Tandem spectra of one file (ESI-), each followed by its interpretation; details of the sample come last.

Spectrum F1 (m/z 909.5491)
283.2650[100.0][C18H35O2-] 241.0117[61.9][C6H10O8P-] 152.9957[39.5][C3H6O5P-] 112.9854[15.5] 96.9695[16.0][H2O4P-] 78.9589[73.8][O3P-]
ID: Lipid PI 40:6 (C49H83O13P, [M-H]-); chains and positions are not fixed. Confidence 0.98. Collision energy 27.5.

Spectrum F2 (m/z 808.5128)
419.2568[12.7][C21H40O6P-] 391.2245[12.3][C19H36O6P-] 283.2640[86.1][C18H35O2-] 281.2483[70.9][C18H33O2-] 255.2327[60.1][C16H31O2-] 152.9958[100.0][C3H6O5P-] 96.9695[11.7][H2O4P-] 78.9590[69.4][O3P-]
ID: Lipid PS 38:5 (C44H76NO10P, [M-H]-); chains and positions are not fixed. Confidence 0.95. Collision energy 27.5.

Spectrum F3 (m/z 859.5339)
305.2486[56.0][C20H33O2-] 255.2327[100.0][C16H31O2-] 241.0120[56.1][C6H10O8P-] 78.9590[58.0][O3P-]
ID: Ion C45H80O13P-, likely [M-H]- of C45H81O13P; structure open. Likely class: Glycerophospholipids. Confidence 1.00. Collision energy 27.5.

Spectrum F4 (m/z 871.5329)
852.9027[8.3] 680.0505[8.2] 594.7975[7.7] 303.2330[29.2][C20H31O2-] 269.2483[100.0][C17H33O2-] 241.0115[43.6][C6H10O8P-] 223.0013[11.3][C6H8O7P-] 152.9952[23.1][C3H6O5P-]
96.9698[10.3][H2O4P-] 78.9590[52.1][O3P-]
ID: Level 3: PI 17:0_20:4 | C46H81O13P | [M-H]-. Double-bond positions are not determined. Collision energy 27.5.

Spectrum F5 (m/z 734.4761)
424.2471[6.6][C19H39NO7P-] 327.2329[32.0][C22H31O2-] 283.2429[28.0][C21H31-] 255.2328[10.6][C16H31O2-] 229.1957[6.1][C17H25-] 227.2016[100.0][C14H27O2-] 196.0378[7.5][C5H11NO5P-] 152.9959[3.6]
140.0116[9.2][C2H7NO4P-] 78.9590[10.8][O3P-] 61.9883[4.8] 59.0136[5.1][C2H3O2-]
ID: Lipid: PE 14:0_22:6 (C41H70NO8P, [M-H]-). Collision energy 27.5.
